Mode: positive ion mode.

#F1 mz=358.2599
strong (>30%): 358.2599 [precursor]
medium (5-30%): 81.0691 [C6H9+] 85.0282 [C4H5O2+] 95.0853 [C7H11+] 111.0436 [C6H7O2+] 137.1330 [C10H17+] 155.1434 [C10H19O+] 299.1853 [C16H27O5+ loss of C3H9N] 356.2449
weak (<5%): 79.0535 [C6H7+] 83.0492 [C5H7O+] 93.0698 [C7H9+] 96.0891 105.0333 [C7H5O+] 107.0860 [C8H11+] 109.0994 144.1035 156.1475 163.0738 164.0773 195.1398 300.1899
Call: The ion is C19H36NO5+. Retention 3.4 min.

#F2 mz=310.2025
strong (>30%): 85.0289 [C4H5O2+] 251.1283 [C14H19O4+ loss of C3H9N] 310.2018 [precursor]
medium (5-30%): 85.0623 86.0997 93.0648 107.0855 [C8H11+] 121.1027 125.0994 129.0698 [C10H9+] 141.0931 149.0977 156.0780 157.1028 166.0827 184.0745 194.0820 [C10H12NO3+] 200.1243 265.1573 267.2152 291.2103 308.2242
Call: The ion is C17H28NO4+. Likely class: Fatty Acyls. Retention 3.2 min.

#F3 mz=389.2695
strong (>30%): 353.2480 [C24H33O2+ loss of 2 H2O] 371.2586 [C24H35O3+ loss of H2O]
medium (5-30%): 79.0535 [C6H7+] 93.0703 [C7H9+] 95.0839 105.0693 [C8H9+] 119.0833 121.0992 131.0866 [C10H11+] 143.0777 145.1010 [C11H13+] 159.1180 [C12H15+] 162.0680 [C10H10O2+•] 171.1196 211.1508 213.1657 229.1605 239.1845 335.2375 [C24H31O+ loss of 3 H2O] 372.2610 387.2328 389.2712 [precursor]
Call: The ion is C24H37O4+. Retention 3.4 min.
Candidates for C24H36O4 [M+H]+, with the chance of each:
0.21 3,12-Diketocholanic acid, CC(CCC(=O)O)C1CCC2C3CCC4CC(=O)CCC4(C)C3CC(=O)C12C
0.07 9(11),(5beta)-Cholenic acid-3alpha-ol-12-one, CC(CCC(=O)O)C1CCC2C3CCC4CC(O)CCC4(C)C3=CC(=O)C12C
0.06 3beta-Hydroxy-7-oxochol-5-en-24-oic Acid, CC(CCC(=O)O)C1CCC2C3C(=O)C=C4CC(O)CCC4(C)C3CCC12C
0.66 none of these

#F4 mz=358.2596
strong (>30%): 81.0696 [C6H9+] 95.0854 [C7H11+] 358.2587 [precursor]
medium (5-30%): 85.0273 137.1335 [C10H17+] 155.1429 [C10H19O+] 163.0761 [C10H11O2+] 299.1874 356.2456
weak (<5%): 79.0534 [C6H7+] 85.0621 86.0300 93.0706 [C7H9+] 99.0445 [C5H7O2+] 105.0331 [C7H5O+] 111.0428 121.0998 129.0802 145.0498 [C6H9O4+] 156.1441 161.1323 [C12H17+] 195.1380 [C12H19O2+]
Call: The ion is C19H36NO5+. Retention 3.4 min.

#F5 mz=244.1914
strong (>30%): 198.1858 [C12H24NO+ loss of CH2O2] 244.1920 [precursor]
medium (5-30%): 86.0959 [C5H12N+] 142.1231 [C8H16NO+] 156.1387 [C9H18NO+ loss of C4H8O2] 199.1884
weak (<5%): 95.0596 97.0641 132.1021 138.1274 163.1102 180.1746 [C12H22N+ loss of CH2O2 + H2O]
Call: Ion C13H26NO3+, likely [M+H]+ of C13H25NO3; structure open. Retention 3.0 min.

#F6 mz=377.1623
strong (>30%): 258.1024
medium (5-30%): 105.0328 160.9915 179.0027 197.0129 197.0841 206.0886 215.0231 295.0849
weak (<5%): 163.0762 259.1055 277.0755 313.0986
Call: No confident match or formula. Retention 3.5 min.

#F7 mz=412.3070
strong (>30%): 85.0282 [C4H5O2+] 412.3077 [precursor]
medium (5-30%): 121.1010 [C9H13+] 144.1015 [C7H14NO2+] 145.0488 [C6H9O4+] 410.2933
weak (<5%): 79.0537 [C6H7+] 93.0695 [C7H9+] 95.0849 [C7H11+] 97.0989 109.1032 123.1150 131.0859 133.1015 [C10H13+] 137.1356 145.1025 187.1537 189.1641 191.1836 271.2397 292.1966 339.2494
Call: Lipid: CAR 16:2;O (C23H41NO5, [M+H]+). Retention 4.1 min.

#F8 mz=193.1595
strong (>30%): 107.0858 [C8H11+ loss of C5H10O] 133.1003 135.1169 [C10H15+ loss of C3H6O] 193.1591 [precursor]
medium (5-30%): 81.0676 91.0832 93.0703 [C7H9+] 95.0832 103.0543 [C8H7+ loss of C5H14O] 105.0727 107.0492 [C7H7O+ loss of C6H14] 108.9888 119.0360 121.0612 136.1217 138.0836 149.0551 152.0789 163.0862 175.0844 175.1471 176.1543
Call: The ion is C13H21O+. Retention 3.4 min.
Candidates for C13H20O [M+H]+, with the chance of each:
0.25 Ionone, CC(=O)C=CC1C(C)=CCCC1(C)C
0.18 beta-ionone, CC(=O)C=CC1=C(C)CCCC1(C)C
0.08 gamma-ionone, C=C1CCCC(C)(C)C1C=CC(C)=O
0.49 none of these

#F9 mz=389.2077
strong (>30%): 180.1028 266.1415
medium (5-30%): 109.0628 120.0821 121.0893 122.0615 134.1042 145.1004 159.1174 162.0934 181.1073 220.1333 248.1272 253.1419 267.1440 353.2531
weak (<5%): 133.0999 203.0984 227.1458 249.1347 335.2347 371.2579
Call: Not annotated. Retention 3.1 min.

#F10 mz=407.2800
strong (>30%): 353.2486 [C24H33O2+ loss of 3 H2O] 371.2580 [C24H35O3+ loss of 2 H2O]
medium (5-30%): 85.0282 [C4H5O2+] 119.0858 [C9H11+] 131.0863 [C10H11+] 133.0994 143.0851 [C11H11+] 157.0980 159.1175 [C12H15+] 169.1010 [C13H13+] 173.1346 183.1196 199.1485 [C15H19+] 233.0806 237.1665 253.1957 335.2381 [C24H31O+ loss of H8O4] 354.2541 372.2580 373.2211 389.2672 405.2837
Call: The ion is C24H39O5+. Retention 3.3 min.

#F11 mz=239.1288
strong (>30%): 105.0331 [C7H5O+] 163.0761 [C10H11O2+ loss of C3H8O2]
medium (5-30%): 164.0794
weak (<5%): 77.0389 106.0363 163.0461
Call: Ion C13H19O4+, likely [M+H]+ of C13H18O4; structure open. Retention 3.5 min.
Candidates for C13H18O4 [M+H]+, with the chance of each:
0.30 1-(2-hydroxypropoxy)propan-2-yl benzoate, CC(O)COCC(C)OC(=O)c1ccccc1
0.12 3-(3-hydroxypropoxy)propyl benzoate, O=C(OCCCOCCCO)c1ccccc1
0.06 2-(2-hydroxypropoxy)propyl benzoate, CC(O)COC(C)COC(=O)c1ccccc1
0.06 1-(1-hydroxypropan-2-yloxy)propan-2-yl benzoate, CC(CO)OCC(C)OC(=O)c1ccccc1
0.03 2-(1-hydroxypropan-2-yloxy)propyl benzoate, CC(CO)OC(C)COC(=O)c1ccccc1
0.43 none of these

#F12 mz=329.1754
strong (>30%): 85.0285 [C4H5O2+] 149.0594 [C9H9O2+]
medium (5-30%): 79.0544 [C6H7+] 81.0684 95.0846 97.0276 [C5H5O2+] 105.0327 [C7H5O+] 107.0485 [C7H7O+] 109.1005 [C8H13+] 119.0831 121.1007 [C9H13+] 127.0360 133.1007 [C10H13+] 137.0947 144.0677 144.1007 161.0667 162.1121 284.1871 296.1554 306.1718 324.2172
Call: The ion is C20H25O4+. Retention 3.3 min.

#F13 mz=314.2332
strong (>30%): 85.0276 [C4H5O2+] 149.0596 [C9H9O2+] 314.2329 [precursor]
medium (5-30%): 87.0325 95.0490 [C6H7O+] 105.0341 [C7H5O+] 120.0805 [C8H10N+] 150.0640 153.1308 157.0470 209.1260 253.1429 255.1607 312.2171
weak (<5%): 77.0373 81.0709 [C6H9+] 144.1018 [C7H14NO2+] 152.0641 171.1367 194.1156 197.1348 227.1164
Call: Fragments are those of a acylcarnitine. Mass fits CAR 10:1, C17H31NO4, as [M+H]+. Retention 3.4 min.

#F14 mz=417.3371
strong (>30%): 109.1015 [C8H13+] 199.1485 [C15H19+] 381.3163 [C27H41O+ loss of 2 H2O] 399.3249 [C27H43O2+ loss of H2O] 417.3387 [precursor]
medium (5-30%): 81.0696 [C6H9+] 93.0691 [C7H9+] 107.0845 119.0850 [C9H11+] 131.0872 133.1047 145.1010 [C11H13+] 147.1167 [C11H15+] 159.1175 [C12H15+] 173.1347 213.1647 [C16H21+] 227.1780 239.1802 255.2102 [C19H27+] 363.3031 382.3177 400.3333 [C27H44O2+•]
Call: The ion is C27H45O3+. Retention 4.0 min.

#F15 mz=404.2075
strong (>30%): 105.0699 [C8H9+] 121.0649 [C8H9O+]
medium (5-30%): 93.0686 106.0725 129.0546 [C6H9O3+] 147.0654 [C6H11O4+] 267.1232 [C14H19O5+] 387.1811 [C22H27O6+ loss of NH3]
weak (<5%): 79.0546 85.0290 87.0430 91.0535 [C7H7+] 111.0420 119.0496 122.0712 145.0997 268.1319 281.1051
Call: Ion C22H30NO6+, likely [M+NH4]+ of C22H26O6; structure open. Retention 4.0 min.
Candidates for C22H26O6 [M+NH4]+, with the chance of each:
0.47 Cc1ccc(C2OC3COC(c4ccc(C)cc4)OC3C(C(O)CO)O2)cc1
0.09 Cc1ccc(C2OCC(C(O)C(O)C3COC(c4ccc(C)cc4)O3)O2)cc1
0.04 Cc1ccccc1C1OC2COC(c3ccccc3C)OC2C(C(O)CO)O1
0.03 Cc1ccc(C2OCC(C3OC(c4ccc(C)cc4)OC3C(O)CO)O2)cc1
0.37 none of these

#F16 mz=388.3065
strong (>30%): 85.0281 [C4H5O2+] 388.3070 [precursor]
medium (5-30%): 311.2228 [C18H31O4+ loss of C3H11NO] 386.2837
weak (<5%): 99.0807 105.0703 [C8H9+] 109.1027 119.0827 121.0996 144.1022 [C7H14NO2+] 145.1019 147.1153 160.0614 [C6H10NO4+] 209.1933 210.1927 227.2048 295.2011 312.2282 346.1691 353.2535 355.2612 371.2596
Call: CAR 14:0;O, C21H41NO5, [M+H]+; acylcarnitine by its class-specific fragments. The places of the oxygens and of any double bond are not determined. Retention 3.7 min.

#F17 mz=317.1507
strong (>30%): 134.0595 [C8H8NO+] 148.0754 [C9H10NO+] 149.0595 [C9H9O2+] 166.0867 [C9H12NO2+] 194.0817 [C10H12NO3+]
medium (5-30%): 105.0332 [C7H5O+] 106.0644 [C7H8N+] 119.0871 120.0803 [C8H10N+] 135.0651 136.0755 [C8H10NO+] 167.0896 174.0930 176.0704 [C10H10NO2+] 195.0858 229.1360 256.0997 257.1312 271.1455 [C16H19N2O2+ loss of CH2O2] 289.1522 299.1402 [C17H19N2O3+ loss of H2O] 302.1016
Call: The ion is C17H21N2O4+. Retention 3.0 min.

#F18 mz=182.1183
strong (>30%): 114.0550 [C5H8NO2+ loss of C5H8] 182.1185 [precursor]
medium (5-30%): 126.0546 [C6H8NO2+ loss of C4H8] 140.0713 [C7H10NO2+ loss of C3H6]
weak (<5%): 83.0498 [C5H7O+ loss of C5H9NO] 95.0474 98.0633 99.0441 [C5H7O2+ loss of C5H9N] 108.0430 122.0935 123.0441 [C7H7O2+ loss of C3H9N] 123.0794 135.0895 136.1179 137.0952 138.0529 138.0906 [C8H12NO+ loss of C2H4O] 139.0586 141.1264 163.1122 164.1068 [C10H14NO+ loss of H2O] 165.0984
Call: The ion is C10H16NO2+. Retention 3.0 min.
Candidates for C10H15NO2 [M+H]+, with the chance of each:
0.07 CC1(C)CCC2=C(NCCC2=O)O1
0.04 CC1(C)CCC2=C(CCNC2=O)O1
0.89 none of these

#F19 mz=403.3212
strong (>30%): 385.3109 [C26H41O2+ loss of H2O]
medium (5-30%): 95.0851 [C7H11+] 129.0908 [C7H13O2+] 145.1020 [C11H13+] 159.1186 187.1488 [C14H19+] 215.1805 [C16H23+] 227.1802 [C17H23+] 239.1798 253.1954 255.2129 257.1912 [C18H25O+] 349.2895 [C26H37+ loss of 3 H2O] 367.3018 386.3140 403.3232 [precursor]
weak (<5%): 111.0802 [C7H11O+] 131.0847 [C10H11+] 143.0865 [C11H11+] 147.1174 [C11H15+] 213.1637 [C16H21+] 241.1959 [C18H25+]
Call: The ion is C26H43O3+. Retention 3.8 min.

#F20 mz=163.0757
strong (>30%): 105.0335 [C7H5O+ loss of C3H6O] 163.0765 [precursor]
medium (5-30%): 77.0405 100.9904 118.0584 129.0649 136.0079 145.0991 149.1496
weak (<5%): 86.9650 92.0543 95.0487 [C6H7O+ loss of C4H4O] 106.0361 120.0565 127.0953 141.9595
Call: Ion C10H11O2+, likely [M+H]+ of C10H10O2; structure open. Retention 4.1 min.
Candidates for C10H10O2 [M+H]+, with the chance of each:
0.30 Benzoylacetone, CC(=O)CC(=O)c1ccccc1
0.15 Allyl benzoate, C=CCOC(=O)c1ccccc1
0.10 cyclopropyl benzoate, O=C(OC1CC1)c1ccccc1
0.45 none of these

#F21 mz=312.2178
strong (>30%): 85.0280 [C4H5O2+] 253.1448 [C14H21O4+ loss of C3H9N] 312.2177 [precursor]
medium (5-30%): 81.0689 123.1159 149.0602 [C9H9O2+] 151.1111 [C10H15O+] 169.1231 [C10H17O2+] 254.1482 255.1577
weak (<5%): 81.0323 86.0318 93.0685 95.0496 105.0327 109.1012 144.1023 [C7H14NO2+]
Call: acylcarnitine; CAR 10:2; C17H29NO4; [M+H]+. Retention 3.4 min.

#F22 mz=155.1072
strong (>30%): 109.1013 [C8H13+ loss of CH2O2] 137.0962 [C9H13O+ loss of H2O]
medium (5-30%): 81.0330 [C5H5O+ loss of C4H10O] 81.0683 95.0496 [C6H7O+ loss of C3H8O] 95.0847 [C7H11+ loss of C2H4O2] 155.1051 [precursor]
weak (<5%): 79.0563 93.0694 99.0420 110.1048 113.0616 113.9630 119.0836 137.0724 138.0993
Call: Ion C9H15O2+, likely [M+H]+ of C9H14O2; structure open. Retention 3.7 min.
Candidates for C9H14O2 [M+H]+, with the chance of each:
0.43 2-nonen-4-olide, CCCCCC1C=CC(=O)O1
0.05 2-butan-2-yl-2,3-dihydropyran-6-one, CCC(C)C1CC=CC(=O)O1
0.03 2-butyl-3-methyl-2H-furan-5-one, CCCCC1OC(=O)C=C1C
0.49 none of these

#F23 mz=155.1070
strong (>30%): 109.1011 [C8H13+ loss of CH2O2]
medium (5-30%): 81.0329 [C5H5O+ loss of C4H10O] 81.0699 [C6H9+ loss of C3H6O2] 95.0485 [C6H7O+ loss of C3H8O] 95.0861 [C7H11+ loss of C2H4O2] 110.1043 137.0955 [C9H13O+ loss of H2O] 155.1063 [precursor]
weak (<5%): 99.0448 109.0658 119.0839
Call: Ion C9H15O2+, likely [M+H]+ of C9H14O2; structure open. Retention 3.7 min.
Candidates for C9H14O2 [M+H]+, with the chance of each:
0.43 2-nonen-4-olide, CCCCCC1C=CC(=O)O1
0.05 2-butan-2-yl-2,3-dihydropyran-6-one, CCC(C)C1CC=CC(=O)O1
0.03 2-butyl-3-methyl-2H-furan-5-one, CCCCC1OC(=O)C=C1C
0.49 none of these

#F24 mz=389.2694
strong (>30%): 335.2378 [C24H31O+ loss of 3 H2O] 353.2484 [C24H33O2+ loss of 2 H2O] 371.2598 [C24H35O3+ loss of H2O]
medium (5-30%): 95.0854 [C7H11+] 119.0861 [C9H11+] 143.0854 [C11H11+] 145.1014 [C11H13+] 155.0854 [C12H11+] 157.1009 [C12H13+] 169.1010 [C13H13+] 181.1024 183.1165 [C14H15+] 197.1334 [C15H17+] 209.1330 [C16H17+] 227.1448 245.1558 253.1593 271.1706 [C18H23O2+] 317.2255 [C24H29+ loss of H8O4] 336.2409 354.2534 389.2692 [precursor]
Call: The ion is C24H37O4+. Retention 3.6 min.

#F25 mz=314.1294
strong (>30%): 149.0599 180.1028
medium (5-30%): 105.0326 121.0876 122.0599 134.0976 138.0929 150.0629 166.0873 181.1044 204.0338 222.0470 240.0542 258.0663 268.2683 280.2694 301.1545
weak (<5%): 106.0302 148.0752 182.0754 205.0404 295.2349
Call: Unknown. Retention 4.0 min.

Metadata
Species: Homo sapiens
Instrument: maXis
Preparation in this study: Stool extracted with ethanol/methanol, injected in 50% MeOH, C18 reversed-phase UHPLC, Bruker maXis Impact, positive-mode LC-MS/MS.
Run details: extract: ethanol extraction; material: stool; recent antibiotic use: <6 months; clinical group: rotavirus vaccine non-responder
Study: CMI - UVA Fecal Metabolomics 10.11.2018
